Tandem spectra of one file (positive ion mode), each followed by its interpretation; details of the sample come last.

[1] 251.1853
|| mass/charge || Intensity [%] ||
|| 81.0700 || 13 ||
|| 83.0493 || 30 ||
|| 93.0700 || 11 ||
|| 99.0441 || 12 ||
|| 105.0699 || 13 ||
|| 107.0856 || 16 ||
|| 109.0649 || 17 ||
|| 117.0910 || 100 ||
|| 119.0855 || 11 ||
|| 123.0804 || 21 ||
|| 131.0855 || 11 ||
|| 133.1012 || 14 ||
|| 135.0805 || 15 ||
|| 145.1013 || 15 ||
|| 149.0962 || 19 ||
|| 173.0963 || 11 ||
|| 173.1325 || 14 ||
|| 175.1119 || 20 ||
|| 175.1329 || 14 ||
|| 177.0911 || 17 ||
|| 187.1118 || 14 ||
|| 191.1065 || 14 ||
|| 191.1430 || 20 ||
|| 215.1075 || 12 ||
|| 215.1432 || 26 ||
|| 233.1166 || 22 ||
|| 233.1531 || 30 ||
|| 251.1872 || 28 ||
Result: C12H27O5+; most likely C12H26O5 as [M+H]+. No structure assigned. (p = 0.98). Retention time: 293 s.
Peak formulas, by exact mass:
  251.1872 precursor
  175.1329 C9H19O3+ loss of C3H8O2
  149.0962 C10H13O+ loss of C2H14O4
  135.0805 C9H11O+ loss of C3H16O4
  133.1012 C10H13+ loss of C2H14O5
  131.0855 C10H11+ loss of C2H16O5
  123.0804 C8H11O+ loss of C4H16O4
  119.0855 C9H11+ loss of C3H16O5
  117.0910 C6H13O2+ loss of C6H14O3
  109.0649 C7H9O+ loss of C5H18O4
  107.0856 C8H11+ loss of C4H16O5
  105.0699 C8H9+ loss of C4H18O5
  99.0441 C5H7O2+ loss of C7H20O3
  93.0700 C7H9+ loss of C5H18O5
  83.0493 C5H7O+ loss of C7H20O4
  81.0700 C6H9+ loss of C6H18O5

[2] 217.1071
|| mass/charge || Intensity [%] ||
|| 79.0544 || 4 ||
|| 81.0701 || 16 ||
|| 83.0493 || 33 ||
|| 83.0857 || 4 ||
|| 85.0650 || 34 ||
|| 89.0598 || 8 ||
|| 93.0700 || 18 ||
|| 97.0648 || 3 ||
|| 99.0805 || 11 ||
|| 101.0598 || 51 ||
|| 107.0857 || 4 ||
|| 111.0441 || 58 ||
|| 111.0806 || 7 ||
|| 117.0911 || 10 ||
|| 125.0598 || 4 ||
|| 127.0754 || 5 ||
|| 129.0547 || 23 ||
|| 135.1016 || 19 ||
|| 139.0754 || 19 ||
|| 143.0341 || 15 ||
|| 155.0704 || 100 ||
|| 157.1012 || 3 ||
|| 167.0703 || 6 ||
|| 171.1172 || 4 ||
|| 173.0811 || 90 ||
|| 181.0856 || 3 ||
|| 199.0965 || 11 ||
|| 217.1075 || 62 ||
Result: Ion formula C10H17O5+; adduct and structure open. (p = 0.99). Retention time: 288 s.
Peak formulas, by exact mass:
  217.1075 precursor
  199.0965 C10H15O4+ loss of H2O
  173.0811 C8H13O4+ loss of C2H4O
  167.0703 C9H11O3+ loss of CH6O2
  155.0704 C8H11O3+ loss of C2H6O2
  143.0341 C6H7O4+ loss of C4H10O
  139.0754 C8H11O2+ loss of C2H6O3
  135.1016 C6H15O3+ loss of C4H2O2
  129.0547 C6H9O3+ loss of C4H8O2
  127.0754 C7H11O2+ loss of C3H6O3
  117.0911 C6H13O2+ loss of C4H4O3
  111.0806 C7H11O+ loss of C3H6O4
  111.0441 C6H7O2+ loss of C4H10O3
  107.0857 C8H11+ loss of C2H6O5
  101.0598 C5H9O2+ loss of C5H8O3
  99.0805 C6H11O+ loss of C4H6O4
  93.0700 C7H9+ loss of C3H8O5
  89.0598 C4H9O2+ loss of C6H8O3
  85.0650 C5H9O+ loss of C5H8O4
  83.0493 C5H7O+ loss of C5H10O4
  81.0701 C6H9+ loss of C4H8O5

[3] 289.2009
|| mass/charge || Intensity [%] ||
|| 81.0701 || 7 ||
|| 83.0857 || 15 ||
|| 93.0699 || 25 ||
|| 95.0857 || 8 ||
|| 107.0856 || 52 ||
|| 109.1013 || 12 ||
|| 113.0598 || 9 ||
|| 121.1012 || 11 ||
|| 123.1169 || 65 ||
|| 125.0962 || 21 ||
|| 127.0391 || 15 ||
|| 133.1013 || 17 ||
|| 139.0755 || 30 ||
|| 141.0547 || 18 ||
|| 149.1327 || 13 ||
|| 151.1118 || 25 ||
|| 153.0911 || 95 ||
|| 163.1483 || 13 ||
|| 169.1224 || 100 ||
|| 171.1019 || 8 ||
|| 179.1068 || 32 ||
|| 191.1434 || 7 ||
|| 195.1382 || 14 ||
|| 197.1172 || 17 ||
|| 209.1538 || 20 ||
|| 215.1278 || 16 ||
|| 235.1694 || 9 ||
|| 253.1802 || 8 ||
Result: C15H29O5+; most likely C15H28O5 as [M+H]+. No structure assigned. (p = 0.91). Retention time: 290 s.
Peak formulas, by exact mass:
  253.1802 C15H25O3+ loss of 2 H2O
  235.1694 C15H23O2+ loss of 3 H2O
  215.1278 C11H19O4+ loss of C4H10O
  209.1538 C13H21O2+ loss of C2H8O3
  195.1382 C12H19O2+ loss of C3H10O3
  191.1434 C13H19O+ loss of C2H10O4
  171.1019 C9H15O3+ loss of C6H14O2
  169.1224 C10H17O2+ loss of C5H12O3
  163.1483 C12H19+ loss of C3H10O5
  153.0911 C9H13O2+ loss of C6H16O3
  151.1118 C10H15O+ loss of C5H14O4
  149.1327 C11H17+ loss of C4H12O5
  141.0547 C7H9O3+ loss of C8H20O2
  139.0755 C8H11O2+ loss of C7H18O3
  133.1013 C10H13+ loss of C5H16O5
  127.0391 C6H7O3+ loss of C9H22O2
  125.0962 C8H13O+ loss of C7H16O4
  123.1169 C9H15+ loss of C6H14O5
  113.0598 C6H9O2+ loss of C9H20O3
  109.1013 C8H13+ loss of C7H16O5
  107.0856 C8H11+ loss of C7H18O5
  95.0857 C7H11+ loss of C8H18O5
  93.0699 C7H9+ loss of C8H20O5
  83.0857 C6H11+
  81.0701 C6H9+

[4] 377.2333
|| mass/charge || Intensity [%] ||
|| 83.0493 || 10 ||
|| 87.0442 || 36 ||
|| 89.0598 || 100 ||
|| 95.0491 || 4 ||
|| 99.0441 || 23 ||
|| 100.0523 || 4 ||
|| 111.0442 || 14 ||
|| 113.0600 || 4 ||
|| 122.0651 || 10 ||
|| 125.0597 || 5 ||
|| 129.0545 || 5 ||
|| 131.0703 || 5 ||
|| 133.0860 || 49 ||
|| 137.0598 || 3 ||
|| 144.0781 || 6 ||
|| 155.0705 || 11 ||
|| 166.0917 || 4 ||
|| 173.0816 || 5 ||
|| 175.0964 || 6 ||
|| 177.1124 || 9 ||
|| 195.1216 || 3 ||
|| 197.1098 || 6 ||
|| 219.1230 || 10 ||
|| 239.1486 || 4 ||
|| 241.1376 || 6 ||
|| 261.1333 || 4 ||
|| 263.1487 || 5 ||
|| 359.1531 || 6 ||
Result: Tentative composition C22H33O5+. (p = 0.74). Retention time: 288 s.
Peak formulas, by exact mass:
  219.1230 C10H19O5+ loss of C12H14
  175.0964 C8H15O4+
  173.0816 C8H13O4+
  155.0705 C8H11O3+
  131.0703 C6H11O3+
  129.0545 C6H9O3+
  125.0597 C7H9O2+
  111.0442 C6H7O2+
  99.0441 C5H7O2+
  95.0491 C6H7O+
  87.0442 C4H7O2+
  83.0493 C5H7O+

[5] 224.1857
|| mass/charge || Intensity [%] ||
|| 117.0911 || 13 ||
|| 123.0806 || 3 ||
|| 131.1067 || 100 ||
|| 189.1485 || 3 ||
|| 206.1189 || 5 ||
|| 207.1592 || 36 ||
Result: C10H26NO4+; most likely C10H22O4 as [M+NH4]+. No structure assigned. Class: Organooxygen compounds. (p = 0.97). Retention time: 292 s.
Peak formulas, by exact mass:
  207.1592 C10H23O4+ loss of NH3
  131.1067 C7H15O2+ loss of C3H11NO2
  117.0911 C6H13O2+ loss of C4H13NO2
Candidates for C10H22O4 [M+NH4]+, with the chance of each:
  COCC(C)OCC(C)OCC(C)O 8%
  3-[3-(3-methoxypropoxy)propoxy]propan-1-ol, COCCCOCCCOCCCO 7%
  1-[1-(2-methoxypropoxy)propan-2-yloxy]propan-2-ol, COC(C)COCC(C)OCC(C)O 7%
  1-[2-(2-methoxypropoxy)propoxy]propan-2-ol, COC(C)COC(C)COCC(C)O 3%
  other 75%

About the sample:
Source given for the study: environmental samples
Instrument: Q Exactive
Preparation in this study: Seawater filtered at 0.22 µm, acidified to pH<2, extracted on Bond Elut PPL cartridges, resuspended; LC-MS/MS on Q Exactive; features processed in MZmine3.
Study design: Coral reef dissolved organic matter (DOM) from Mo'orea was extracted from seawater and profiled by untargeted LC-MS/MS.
Setting: coral reef, Mo'orea
Method: Q Exactive LC-MS/MS, PPL extract
Material: seawater DOM (PPL extract)
Dataset: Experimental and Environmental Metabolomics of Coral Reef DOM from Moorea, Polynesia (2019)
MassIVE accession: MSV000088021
